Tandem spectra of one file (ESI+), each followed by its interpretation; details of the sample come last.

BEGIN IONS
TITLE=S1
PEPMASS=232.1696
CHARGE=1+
187.1480 100 C14H19+
232.1694 96 precursor
119.0855 18 C9H11+
105.0335 9 C7H5O+
215.1431 9 C15H19O+
98.0600 9 C5H8NO+
126.0913 8 C7H12NO+
131.0854 6 C10H11+
159.1168 6
145.1011 5
95.0855 5 C7H11+
86.0601 4 C4H8NO+
173.1325 4 C13H17+
105.0698 3
END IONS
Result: Ion formula C15H22NO+; adduct and structure open. Confidence 1.00. Elutes at 310 s.

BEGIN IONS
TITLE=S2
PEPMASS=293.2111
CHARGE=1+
151.1117 100 C10H15O+
177.1273 67 C12H17O+
95.0491 52 C6H7O+
293.2098 47 precursor
275.2006 46 C18H27O2+
71.0858 43 C5H11+
95.0855 37 C7H11+
81.0700 36 C6H9+
99.0804 35 C6H11O+
149.0961 24 C10H13O+
163.1117 24 C11H15O+
67.0546 23 C5H7+
109.1012 22 C8H13+
223.1325 22 C13H19O3+
END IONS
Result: Ion formula C18H29O3+; adduct and structure open. Confidence 1.00. Elutes at 311 s.

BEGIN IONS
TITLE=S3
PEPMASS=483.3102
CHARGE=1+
159.1167 100
177.1274 88 C12H17O+
145.1011 84
133.1010 81
187.1482 72 C14H19+
147.1167 64
199.1479 63 C15H19+
173.1324 62 C13H17+
465.3011 60 C30H41O4+
121.1010 58
217.1587 57 C15H21O+
119.0855 56 C9H11+
185.1323 55
175.1481 51 C13H19+
END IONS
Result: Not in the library, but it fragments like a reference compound (CC1(C(=O)O)CCC2(C)CCC3(C)C(=C2C1)CC(=O)C1C2(C)CCC(=O)C(C)(C)C2CCC13C) offset by +13.9793 = +O -H2. Likely C30H42O5, observed as [M+H]+. The formula is firmer than the structure. Elutes at 313 s.

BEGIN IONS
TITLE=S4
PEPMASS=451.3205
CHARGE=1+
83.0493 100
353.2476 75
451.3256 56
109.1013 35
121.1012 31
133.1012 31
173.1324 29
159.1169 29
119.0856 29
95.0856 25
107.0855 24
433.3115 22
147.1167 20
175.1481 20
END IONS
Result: No confident match or formula. Elutes at 314 s.

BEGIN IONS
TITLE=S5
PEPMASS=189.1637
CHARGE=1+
189.1637 100 precursor
133.1011 47
119.0855 43 C9H11+
147.1168 34
105.0699 27 C8H9+
95.0855 25 C7H11+
161.1325 16 C12H17+
81.0700 13 C6H9+
107.0855 11 C8H11+
143.0856 9
145.1010 9
91.0542 8 C7H7+
109.1011 7 C8H13+
161.0959 7
END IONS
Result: Ion formula C14H21+; adduct and structure open. Confidence 1.00. Elutes at 314 s.

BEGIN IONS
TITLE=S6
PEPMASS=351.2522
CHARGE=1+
81.0700 100 C6H9+
95.0856 91 C7H11+
71.0858 84 C5H11+
107.0856 79 C8H11+
93.0699 76 C7H9+
99.0805 73 C6H11O+
67.0546 71 C5H7+
277.2166 66 C18H29O2+
179.1432 65 C12H19O+
135.1168 64
121.1011 61
109.1012 61 C8H13+
133.1013 55
351.2529 54 precursor
END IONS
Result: Ion formula C21H35O4+; adduct and structure open. Confidence 1.00. Elutes at 315 s.

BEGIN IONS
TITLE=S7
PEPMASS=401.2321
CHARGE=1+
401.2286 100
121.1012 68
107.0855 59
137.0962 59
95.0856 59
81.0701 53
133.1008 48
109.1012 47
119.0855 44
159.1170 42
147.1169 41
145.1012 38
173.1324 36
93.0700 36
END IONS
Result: Unassigned. Elutes at 316 s.

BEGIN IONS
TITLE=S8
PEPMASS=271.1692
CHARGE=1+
271.1692 100 precursor
213.1273 20 C15H17O+
59.0496 12 C3H7O+
253.1586 9 C18H21O+
228.1507 6 C16H20O+•
211.1482 6 C16H19+
225.1635 6 C17H21+
185.1323 5 C14H17+
197.1324 5 C15H17+
107.0491 5 C7H7O+
157.1012 5 C12H13+
135.0804 5 C9H11O+
229.1586 5 C16H21O+
183.1167 5 C14H15+
END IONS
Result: Ion formula C18H23O2+; adduct and structure open. Confidence 0.99. Elutes at 316 s.

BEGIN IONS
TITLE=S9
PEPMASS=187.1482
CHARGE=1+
187.1481 100 precursor
145.1012 84
131.0855 26 C10H11+
159.1169 17
119.0855 9 C9H11+
117.0699 4 C9H9+
105.0699 4 C8H9+
81.0701 4 C6H9+
172.1248 3
91.0543 3
143.0856 3
158.1093 3
57.0704 2
159.0808 2
END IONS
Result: Ion formula C14H19+; adduct and structure open. Confidence 1.00. Elutes at 316 s.

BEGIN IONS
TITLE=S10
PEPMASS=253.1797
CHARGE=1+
253.1810 100 precursor
111.0804 68 C7H11O+
235.1694 65 C15H23O2+
217.1587 45 C15H21O+
133.1011 37
95.0856 28 C7H11+
203.1793 25
189.1637 23 C14H21+
107.0855 23 C8H11+
199.1479 20 C15H19+
159.1169 20
109.1012 19 C8H13+
121.1011 18
119.0855 18 C9H11+
END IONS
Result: Ion formula C15H25O3+; adduct and structure open. Confidence 1.00. Elutes at 317 s.

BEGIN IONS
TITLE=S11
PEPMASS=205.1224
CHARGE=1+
205.1222 100 precursor
187.1118 16 C13H15O+
149.1325 14 C11H17+
145.1011 13
121.1011 12
107.0855 12 C8H11+
135.0803 11 C9H11O+
109.1012 11 C8H13+
135.1167 10
95.0855 10 C7H11+
163.1117 9 C11H15O+
159.1169 8
149.0960 7 C10H13O+
187.1479 7
END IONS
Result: Ion formula C13H17O2+; adduct and structure open. Confidence 0.99. Elutes at 318 s.

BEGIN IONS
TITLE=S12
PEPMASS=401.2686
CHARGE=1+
401.2708 100 precursor
181.0859 52 C10H13O3+
121.1011 42
107.0855 41 C8H11+
95.0856 41 C7H11+
123.0804 39 C8H11O+
161.0961 29 C11H13O+
109.1012 29 C8H13+
111.0805 29 C7H11O+
81.0701 28 C6H9+
133.1012 28
135.0805 27 C9H11O+
119.0855 27 C9H11+
121.0647 26 C8H9O+
END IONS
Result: Likely formula C25H36O4 ([M+H]+, ion C25H37O4+). Confidence 0.82. Elutes at 320 s.
Possible structures for C25H36O4 [M+H]+ (probability): CC(=CC=CC(C)CC1OC(=O)C(C)=C1O)CCCC(C)CCCc1ccoc1 (35%); CC(C(=O)O)C1CCC2(C)C3C(=O)C=C4C(CCC(=O)C4(C)C)C3(C)CCC12C (10%); something else (55%)

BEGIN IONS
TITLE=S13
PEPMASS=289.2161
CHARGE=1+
133.1011 100
289.2159 99 precursor
271.2055 54 C19H27O+
123.0804 23 C8H11O+
173.1324 23 C13H17+
175.1481 22 C13H19+
229.1950 20 C17H25+
199.1480 18 C15H19+
107.0855 16 C8H11+
159.1168 13
217.1587 13 C15H21O+
121.1011 11
119.0854 10 C9H11+
95.0855 9 C7H11+
END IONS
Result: Ion formula C19H29O2+; adduct and structure open. Confidence 1.00. Elutes at 321 s.

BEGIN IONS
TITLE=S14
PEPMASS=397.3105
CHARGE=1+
161.1326 100 C12H17+
149.1326 84 C11H17+
189.1638 41 C14H21+
397.3146 40 precursor
95.0856 36 C7H11+
175.1481 32 C13H19+
109.1013 30 C8H13+
163.1481 30 C12H19+
81.0701 28 C6H9+
203.1794 27 C15H23+
107.0855 24 C8H11+
119.0855 21 C9H11+
147.1169 20
133.1013 19
END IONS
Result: Ion formula C27H41O2+; adduct and structure open. Confidence 1.00. Elutes at 323 s.

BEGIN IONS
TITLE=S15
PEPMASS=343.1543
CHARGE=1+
191.1067 100 C12H15O2+
137.0598 63 C8H9O2+
219.1018 50 C13H15O3+
163.0755 43 C10H11O2+
151.0393 35 C8H7O3+
151.0755 32 C9H11O2+
159.0807 30 C11H11O+
187.0756 29 C12H11O2+
147.0442 28 C9H7O2+
343.1542 23 precursor
161.0597 21 C10H9O2+
131.0494 20 C9H7O+
204.0782 19 C12H12O3+•
57.0341 18 C3H5O+
END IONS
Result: Ion formula C20H23O5+; adduct and structure open. Confidence 1.00. Elutes at 325 s.

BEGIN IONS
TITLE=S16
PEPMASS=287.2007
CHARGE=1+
287.2005 100 precursor
171.1169 26 C13H15+
173.1325 18 C13H17+
269.1901 15 C19H25O+
227.1795 15 C17H23+
245.1902 13 C17H25O+
107.0856 9 C8H11+
159.1169 9
157.1013 9 C12H13+
197.1325 9 C15H17+
269.1540 8
133.1012 7
149.0961 7 C10H13O+
121.1012 7
END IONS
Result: Ion formula C19H27O2+; adduct and structure open. Confidence 0.99. Elutes at 325 s.
Possible structures (probability): CC1CC2=CC(=O)CCC2C2CCC3(C)C(=O)CCC3C12 as [M+H]+ (7%); CC12CCC3C(CC=C4CCCC(=O)C43C)C1CCC2=O as [M+H]+ (7%); 11-Ketodihydrotestosterone, CC12CC(=O)C3C(CCC4CC(=O)CCC43C)C1CCC2O as [M+H-H2O]+ (3%); something else (83%)

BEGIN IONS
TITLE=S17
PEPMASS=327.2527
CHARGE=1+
95.0856 100 C7H11+
69.0703 83 C5H9+
327.2541 73 precursor
81.0701 65 C6H9+
83.0857 63 C6H11+
109.1013 47 C8H13+
97.1013 45 C7H13+
133.1012 40
55.0548 39 C4H7+
119.0856 34 C9H11+
67.0546 34 C5H7+
121.1012 32
147.1170 31
93.0700 30 C7H9+
END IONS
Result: Ion formula C19H35O4+; adduct and structure open. Confidence 1.00. Elutes at 326 s.

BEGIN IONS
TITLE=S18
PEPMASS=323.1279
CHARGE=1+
291.1017 100 C19H15O3+
95.0856 15 C7H11+
81.0701 14 C6H9+
323.1275 13 precursor
109.1013 10 C8H13+
121.1012 8
93.0699 8 C7H9+
135.1169 8
107.0856 7 C8H11+
67.0546 7 C5H7+
133.1012 6
147.1168 6
105.0699 6 C8H9+
123.1170 5
END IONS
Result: Likely formula C20H18O4 ([M+H]+, ion C20H19O4+). Confidence 0.76. Elutes at 329 s.

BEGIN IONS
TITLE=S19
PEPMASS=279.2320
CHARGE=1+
81.0701 100 C6H9+
95.0856 97 C7H11+
279.2317 95 precursor
67.0546 63 C5H7+
109.1012 49 C8H13+
113.0960 32 C7H13O+
233.1537 32
85.1013 30 C6H13+
121.1012 29
71.0859 26 C5H11+
123.1168 25 C9H15+
147.1168 25
133.1012 25
93.0699 25 C7H9+
END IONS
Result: Ion formula C18H31O2+; adduct and structure open. Confidence 1.00. Elutes at 335 s.

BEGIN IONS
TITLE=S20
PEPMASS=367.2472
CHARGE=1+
293.2112 100 C18H29O3+
71.0859 55 C5H11+
367.2472 47 precursor
99.0805 36 C6H11O+
81.0701 36 C6H9+
95.0856 33 C7H11+
67.0546 33 C5H7+
97.1013 31 C7H13+
125.0961 28 C8H13O+
107.0856 27 C8H11+
275.2008 25 C18H27O2+
109.1013 22 C8H13+
55.0548 21 C4H7+
93.0700 21 C7H9+
END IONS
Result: Ion formula C21H35O5+; adduct and structure open. Confidence 0.96. Elutes at 336 s.

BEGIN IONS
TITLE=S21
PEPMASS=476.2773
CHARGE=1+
335.2582 100 C21H35O3+
81.0701 21 C6H9+
95.0856 21 C7H11+
67.0546 19 C5H7+
93.0700 12 C7H9+
109.1013 10 C8H13+
79.0545 9 C6H7+
121.1013 9
107.0856 7 C8H11+
69.0703 6 C5H9+
57.0340 6 C3H5O+
135.1169 5
55.0548 4
133.1013 4
END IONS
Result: Fragments are those of a lysophosphatidylethanolamine. Mass fits LPE 18:3, C23H42NO7P, as [M+H]+. Elutes at 337 s.

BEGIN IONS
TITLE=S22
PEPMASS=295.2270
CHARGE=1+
277.2163 100 C18H29O2+
81.0701 94 C6H9+
295.2256 91 precursor
93.0699 75 C7H9+
67.0546 74 C5H7+
95.0856 69 C7H11+
69.0702 52 C5H9+
107.0855 49 C8H11+
121.1012 45
109.1012 44 C8H13+
79.0544 44 C6H7+
83.0857 38 C6H11+
55.0548 37 C4H7+
139.1117 34 C9H15O+
END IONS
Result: Ion formula C18H31O3+; adduct and structure open. Confidence 1.00. Elutes at 337 s.

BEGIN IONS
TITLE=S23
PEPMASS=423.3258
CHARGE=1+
423.3279 100 precursor
109.1012 68 C8H13+
95.0856 63 C7H11+
107.0856 51 C8H11+
187.1484 47 C14H19+
121.1013 43
81.0701 41 C6H9+
133.1011 39
119.0855 38 C9H11+
135.1168 35
149.1324 33 C11H17+
159.1170 33
175.1481 33 C13H19+
163.1480 32 C12H19+
END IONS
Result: Ion formula C29H43O2+; adduct and structure open. Confidence 1.00. Elutes at 338 s.

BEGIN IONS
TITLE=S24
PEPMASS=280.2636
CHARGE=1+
280.2635 100 precursor
81.0701 18 C6H9+
95.0856 17 C7H11+
67.0546 15 C5H7+
250.2531 11 C17H32N+
69.0702 10 C5H9+
83.0857 8 C6H11+
79.0544 8 C6H7+
109.1012 7 C8H13+
93.0699 7 C7H9+
262.2524 6 C18H32N+
55.0548 6 C4H7+
82.0653 6 C5H8N+
91.0543 5 C7H7+
END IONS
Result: Ion formula C18H34NO+; adduct and structure open. Confidence 0.99. Elutes at 339 s.

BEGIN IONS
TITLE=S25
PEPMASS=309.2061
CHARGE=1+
245.1901 100 C17H25O+
291.1956 93 C18H27O3+
125.0961 33 C8H13O+
133.1012 27
81.0701 21 C6H9+
217.1952 20
273.1847 19 C18H25O2+
263.2007 18 C17H27O2+
93.0700 18 C7H9+
151.1118 18 C10H15O+
147.1169 17
55.0548 16 C4H7+
69.0702 16 C5H9+
95.0856 16 C7H11+
END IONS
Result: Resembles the [M+H-2H2O]+ spectrum of FA 18:2;O3 (m/z 293.2111); the precursor differs by +O. Ion formula C18H29O4+. Probably an extra oxygen (hydroxylated or oxidized form); the site is not known. Treat the relationship as a lead only. Elutes at 340 s.

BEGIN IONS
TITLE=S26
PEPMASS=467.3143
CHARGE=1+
109.1013 100 C8H13+
107.0855 92 C8H11+
312.2901 90
421.3116 87
119.0856 76 C9H11+
95.0855 74 C7H11+
161.1324 73 C12H17+
159.1169 71
121.1012 69
145.1010 66
175.1482 63 C13H19+
81.0700 63 C6H9+
133.1012 63
173.1325 61 C13H17+
END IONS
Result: Ion formula C30H43O4+; adduct and structure open. Confidence 1.00. Elutes at 342 s.

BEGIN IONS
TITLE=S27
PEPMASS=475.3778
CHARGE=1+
475.3785 100 precursor
235.1695 19 C15H23O2+
95.0856 18 C7H11+
109.1013 17 C8H13+
123.1168 13 C9H15+
121.1012 11
457.3697 11
107.0856 11 C8H11+
133.1012 11
81.0701 10 C6H9+
147.1170 10
189.1638 10 C14H21+
135.1167 9
119.0855 9 C9H11+
END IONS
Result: Ion formula C30H51O4+; adduct and structure open. Confidence 1.00. Elutes at 342 s.

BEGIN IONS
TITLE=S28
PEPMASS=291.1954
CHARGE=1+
71.0858 100 C5H11+
291.1980 99 precursor
99.0805 97 C6H11O+
193.1222 69 C12H17O2+
81.0700 55 C6H9+
95.0856 54 C7H11+
273.1852 51 C18H25O2+
245.1899 46
93.0699 45 C7H9+
107.0855 44 C8H11+
119.0856 41 C9H11+
175.1118 39 C12H15O+
95.0492 34 C6H7O+
107.0492 33 C7H7O+
END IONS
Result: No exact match. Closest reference: FA 18:3;O ([M+H-H2O]+ 277.2162), shifted by +13.9793 (+O -H2). That gives C18H27O3+. Likely change: CH2 oxidized to a carbonyl. The formula is firmer than the structure. Elutes at 344 s.

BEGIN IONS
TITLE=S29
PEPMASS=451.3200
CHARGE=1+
451.3259 100 precursor
109.1012 72 C8H13+
201.1639 62 C15H21+
95.0856 61 C7H11+
119.0855 61 C9H11+
133.1013 52
187.1481 50 C14H19+
107.0856 50 C8H11+
121.1013 49
145.1012 47
159.1169 46
173.1324 39 C13H17+
81.0701 36 C6H9+
405.3163 35
END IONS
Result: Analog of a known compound (CC(=CCCC(C)C1CCC2(C)C3=CCC4C(C)(C)C(=O)CCC4(C)C3CCC12C)C(=O)O); mass difference -4.0313, -H4. That gives C30H42O3 ([M+H]+). Most simply four fewer hydrogens (two more double bonds or rings), position undetermined. The link is tentative. Elutes at 346 s.

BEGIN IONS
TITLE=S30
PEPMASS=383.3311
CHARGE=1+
95.0856 100 C7H11+
383.3312 80 precursor
81.0701 70 C6H9+
109.1013 58 C8H13+
149.1326 54 C11H17+
121.1012 54
107.0856 53 C8H11+
135.1169 52
137.1325 45 C10H17+
147.1168 39
119.0856 39 C9H11+
123.1168 39 C9H15+
133.1012 38
159.1169 37
END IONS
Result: Ion formula C27H43O+; adduct and structure open. Confidence 0.99. Elutes at 349 s.

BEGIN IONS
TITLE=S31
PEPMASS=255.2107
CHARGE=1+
255.2104 100 precursor
199.1481 21 C15H19+
185.1325 21 C14H17+
95.0856 19 C7H11+
109.1012 16 C8H13+
227.1795 15 C17H23+
133.1012 14
157.1013 14 C12H13+
171.1168 12 C13H15+
159.1169 12
213.1637 11 C16H21+
147.1168 11
107.0855 10 C8H11+
145.1012 10
END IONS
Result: Ion formula C19H27+; adduct and structure open. Confidence 0.96. Elutes at 349 s.

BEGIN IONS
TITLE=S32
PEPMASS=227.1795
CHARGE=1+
227.1795 100 precursor
157.1013 18 C12H13+
185.1325 13 C14H17+
171.1169 11 C13H15+
212.1560 6 C16H20+•
143.0855 3 C11H11+
199.1482 3 C15H19+
69.0703 3 C5H9+
197.1325 2 C15H17+
133.1011 2
170.1090 2
159.1171 2
209.0962 2
173.1332 1 C13H17+
END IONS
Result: Ion formula C17H23+; adduct and structure open. Confidence 1.00. Elutes at 350 s.

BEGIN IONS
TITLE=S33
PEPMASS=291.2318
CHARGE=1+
99.0805 100 C6H11O+
71.0859 93 C5H11+
95.0856 75 C7H11+
193.1225 67 C12H17O2+
245.1901 64 C17H25O+
203.0889 61
81.0701 57 C6H9+
273.1852 55
93.0700 50 C7H9+
107.0856 48 C8H11+
109.1013 46 C8H13+
69.0703 44 C5H9+
175.1117 43 C12H15O+
121.1013 39
END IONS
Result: Ion formula C19H31O2+; adduct and structure open. Confidence 0.99. Elutes at 350 s.

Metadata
Source given for the study: environmental samples
Instrument: Q Exactive
Method: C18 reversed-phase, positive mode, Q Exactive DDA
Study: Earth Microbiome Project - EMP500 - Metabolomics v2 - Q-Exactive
